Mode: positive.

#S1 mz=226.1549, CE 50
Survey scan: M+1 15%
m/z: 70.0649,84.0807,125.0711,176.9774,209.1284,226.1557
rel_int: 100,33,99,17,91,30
ann: C4H8N+,C5H10N+,C6H9N2O+,-,C11H17N2O2+ (loss of NH3),C11H20N3O2+ (precursor)
Result: Likely formula C11H19N3O2 ([M+H]+, ion C11H20N3O2+). Class: Carboxylic acids and derivatives. RT = 1146 s.
Ranked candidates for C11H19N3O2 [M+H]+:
  NCCCCC1NC(=O)C2CCCN2C1=O: 0.30
  something else: 0.70

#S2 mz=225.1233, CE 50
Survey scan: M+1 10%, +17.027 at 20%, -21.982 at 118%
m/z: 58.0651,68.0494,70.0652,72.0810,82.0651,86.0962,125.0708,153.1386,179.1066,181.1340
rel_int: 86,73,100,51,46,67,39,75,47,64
ann: C3H8N+,C4H6N+,C4H8N+,C4H10N+,C5H8N+,C5H12N+,C6H9N2O+,C9H17N2+ (loss of C2O3),-,C10H17N2O+ (loss of CO2)
Result: Ion formula C11H17N2O3+; adduct and structure open. RT = 1146 s

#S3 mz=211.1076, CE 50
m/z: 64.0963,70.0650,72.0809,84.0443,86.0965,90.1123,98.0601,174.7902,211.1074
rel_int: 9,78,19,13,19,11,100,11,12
ann: -,C4H8N+,C4H10N+,C4H6NO+,C5H12N+,-,C5H8NO+,-,C10H15N2O3+ (precursor)
Result: Ion formula C10H15N2O3+; adduct and structure open. RT = 1147 s

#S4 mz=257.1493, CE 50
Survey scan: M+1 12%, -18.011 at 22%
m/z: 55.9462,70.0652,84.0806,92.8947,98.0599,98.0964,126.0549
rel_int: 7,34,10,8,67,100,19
ann: -,C4H8N+,C5H10N+,-,C5H8NO+,C6H12N+,C6H8NO2+
Result: Likely formula C12H20N2O4 ([M+H]+, ion C12H21N2O4+). Class: Carboxylic acids and derivatives. RT = 1147 s.
Ranked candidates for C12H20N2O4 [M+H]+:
  CCC(C)C(NC(=O)CN1CCCC1=O)C(=O)O: 0.10
  CC(C)CC(NC(=O)C1CCCN1C=O)C(=O)O (in silico): 0.06
  CCC(C)C(NC(=O)C1CCCN1C=O)C(=O)O (in silico): 0.05
  CC(C)CC(NC(=O)CN1CCCC1=O)C(=O)O: 0.03
  something else: 0.76

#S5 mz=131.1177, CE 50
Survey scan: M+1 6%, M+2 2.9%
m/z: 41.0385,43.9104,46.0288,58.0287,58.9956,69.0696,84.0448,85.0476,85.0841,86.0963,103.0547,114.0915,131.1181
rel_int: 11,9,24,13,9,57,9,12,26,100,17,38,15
ann: C3H5+ (loss of C3H10N2O),-,CH4NO+ (loss of C5H11N),C2H4NO+ (loss of C4H11N),-,C5H9+ (loss of CH6N2O),-,-,-,C5H12N+ (loss of CH3NO),-,C6H12NO+ (loss of NH3),C6H15N2O+ (precursor)
Result: Likely formula C6H14N2O ([M+H]+, ion C6H15N2O+). Class: Carboxylic acids and derivatives. RT = 1147 s.
Ranked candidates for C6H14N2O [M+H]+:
  N-(5-aminopentyl)formamide, NCCCCCNC=O: 0.45
  something else: 0.55

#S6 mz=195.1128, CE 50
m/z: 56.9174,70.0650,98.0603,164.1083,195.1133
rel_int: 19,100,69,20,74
ann: -,C4H8N+,C5H8NO+ (loss of C5H7NO),-,C10H15N2O2+ (precursor)
Result: Ion formula C10H15N2O2+; adduct and structure open. RT = 1147 s

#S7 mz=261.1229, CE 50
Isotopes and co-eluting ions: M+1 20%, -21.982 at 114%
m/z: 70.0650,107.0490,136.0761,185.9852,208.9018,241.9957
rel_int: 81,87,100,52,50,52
ann: C4H8N+,C7H7O+,C8H10NO+,-,-,-
Result: [M+H]+ of C14H16N2O3: cyclo(tyrosyl-prolyl), O=C1NC(Cc2ccc(O)cc2)C(=O)N2CCCC12, or an isomer much like it. Class: Carboxylic acids and derivatives. RT = 1148 s.
Ranked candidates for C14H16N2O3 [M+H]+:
  cyclo(tyrosyl-prolyl), O=C1NC(Cc2ccc(O)cc2)C(=O)N2CCCC12: 0.50
  something else: 0.50

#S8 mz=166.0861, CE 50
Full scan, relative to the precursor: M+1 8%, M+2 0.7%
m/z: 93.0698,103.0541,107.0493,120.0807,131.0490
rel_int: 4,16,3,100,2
ann: C7H9+ (loss of C2H3NO2),C8H7+ (loss of CH5NO2),C7H7O+ (loss of C2H5NO),C8H10N+ (loss of CH2O2),C9H7O+ (loss of H2O + NH3)
Result: Neutral formula C9H11NO2 ([M+H]+); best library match Phenylalanine, SMILES NC(Cc1ccccc1)C(=O)O. Compound class: Organic acids and derivatives / Carboxylic acids and derivatives. RT = 1148 s

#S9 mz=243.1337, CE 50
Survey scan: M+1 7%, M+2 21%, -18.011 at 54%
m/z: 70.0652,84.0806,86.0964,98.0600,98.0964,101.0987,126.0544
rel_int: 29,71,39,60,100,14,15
ann: C4H8N+,C5H10N+,C5H12N+,C5H8NO+,C6H12N+,-,C6H8NO2+
Result: Ion formula C11H19N2O4+; adduct and structure open. RT = 1148 s

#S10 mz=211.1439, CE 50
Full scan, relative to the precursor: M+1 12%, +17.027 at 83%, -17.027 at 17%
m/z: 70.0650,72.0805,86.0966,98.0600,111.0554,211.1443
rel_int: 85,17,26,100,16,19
ann: C4H8N+,C4H10N+,C5H12N+,C5H8NO+,C5H7N2O+,C11H19N2O2+ (precursor)
Result: Ion formula C11H19N2O2+; adduct and structure open. Class: Carboxylic acids and derivatives. RT = 1148 s

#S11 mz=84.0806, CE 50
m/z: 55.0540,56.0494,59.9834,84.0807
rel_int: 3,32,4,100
ann: C4H7+ (loss of CH3N),C3H6N+ (loss of C2H4),-,C5H10N+ (precursor)
Result: Ion formula C5H10N+; adduct and structure open. RT = 1148 s

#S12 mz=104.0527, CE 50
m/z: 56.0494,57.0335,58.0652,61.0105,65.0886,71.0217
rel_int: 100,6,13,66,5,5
ann: C3H6N+ (loss of CH4S),-,C3H8N+ (loss of CH2S),C2H5S+ (loss of C2H5N),-,-
Result: Likely formula C4H9NS ([M+H]+, ion C4H10NS+). RT = 1148 s.
Ranked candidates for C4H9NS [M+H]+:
  CSCCC=N (in silico): 0.17
  1-(methylsulfanylmethyl)aziridine, CSCN1CC1: 0.10
  N-(methylsulfanylmethyl)ethenamine, C=CNCSC: 0.05
  something else: 0.68

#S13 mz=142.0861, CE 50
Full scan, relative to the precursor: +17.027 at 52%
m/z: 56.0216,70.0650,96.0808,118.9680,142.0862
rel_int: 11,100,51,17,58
ann: -,C4H8N+ (loss of C3H4O2),C6H10N+ (loss of CH2O2),-,C7H12NO2+ (precursor)
Result: Ion formula C7H12NO2+; adduct and structure open. RT = 1149 s

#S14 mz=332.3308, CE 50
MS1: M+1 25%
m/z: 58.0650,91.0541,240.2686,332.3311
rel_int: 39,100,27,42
ann: C3H8N+,C7H7+,C16H34N+ (loss of C7H8),C23H42N+ (precursor)
Result: [M]+ of C23H42N: Benzyl-dimethyl-tetradecylammonium, CCCCCCCCCCCCCC[N+](C)(C)Cc1ccccc1, or an isomer much like it. Class: Benzene and substituted derivatives. RT = 1149 s.
Ranked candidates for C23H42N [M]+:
  Benzyl-dimethyl-tetradecylammonium, CCCCCCCCCCCCCC[N+](C)(C)Cc1ccccc1: 0.97
  something else: 0.03

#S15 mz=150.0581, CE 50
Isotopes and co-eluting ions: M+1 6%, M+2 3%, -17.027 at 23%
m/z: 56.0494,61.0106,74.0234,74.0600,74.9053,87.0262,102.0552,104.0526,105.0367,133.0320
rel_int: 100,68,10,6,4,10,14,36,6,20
ann: C3H6N+ (loss of C2H6O2S),C2H5S+ (loss of C3H7NO2),C2H4NO2+ (loss of C3H8S),C3H8NO+ (loss of C2H4OS),-,C4H7S+ (loss of CH5NO2),C4H8NO2+ (loss of CH4S),C4H10NS+ (loss of CH2O2),C4H9OS+ (loss of CH3NO),C5H9O2S+ (loss of NH3)
Result: Level 2: Methionine | C5H11NO2S | [M+H]+ | CSCCC(N)C(=O)O. Belongs to Carboxylic acids and derivatives. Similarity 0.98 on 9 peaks. RT = 1149 s

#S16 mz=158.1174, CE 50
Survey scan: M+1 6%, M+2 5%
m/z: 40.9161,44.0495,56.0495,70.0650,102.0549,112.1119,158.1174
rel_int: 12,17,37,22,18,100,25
ann: -,C2H6N+,C3H6N+,C4H8N+ (loss of C4H8O2),C4H8NO2+ (loss of C4H8),C7H14N+ (loss of CH2O2),C8H16NO2+ (precursor)
Result: Likely formula C8H15NO2 ([M+H]+, ion C8H16NO2+). Class: Carboxylic acids and derivatives. RT = 1149 s.
Ranked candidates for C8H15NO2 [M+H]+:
  2-(ethenylamino)-4-methylpentanoic acid, C=CNC(CC(C)C)C(=O)O: 0.18
  2-methyl-4-(2-methylpropyl)-1,3-oxazolidin-5-one, CC(C)CC1NC(C)OC1=O: 0.09
  2-(pentylideneamino)propanoic acid, CCCCC=NC(C)C(=O)O: 0.06
  C=CNC(C(=O)O)C(C)CC (in silico): 0.05
  something else: 0.62

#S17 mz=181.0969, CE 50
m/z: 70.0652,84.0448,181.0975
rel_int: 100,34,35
ann: C4H8N+,C4H6NO+ (loss of C5H7NO),C9H13N2O2+ (precursor)
Result: Ion formula C9H13N2O2+; adduct and structure open. RT = 1150 s

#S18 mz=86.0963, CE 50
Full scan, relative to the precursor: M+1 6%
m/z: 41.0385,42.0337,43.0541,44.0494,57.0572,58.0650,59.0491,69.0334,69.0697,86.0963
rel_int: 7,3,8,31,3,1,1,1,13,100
ann: C3H5+ (loss of C2H7N),C2H4N+ (loss of C3H8),C3H7+ (loss of C2H5N),C2H6N+ (loss of C3H6),-,C3H8N+ (loss of C2H4),-,-,C5H9+ (loss of NH3),C5H12N+ (precursor)
Result: Ion formula C5H12N+; adduct and structure open. May be an in-source fragment. RT = 1150 s

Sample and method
Mass spectrometer: Thermo Orbitrap Exploris 240
Run type: pooled QC
Run details: material: Bacterial cells
Data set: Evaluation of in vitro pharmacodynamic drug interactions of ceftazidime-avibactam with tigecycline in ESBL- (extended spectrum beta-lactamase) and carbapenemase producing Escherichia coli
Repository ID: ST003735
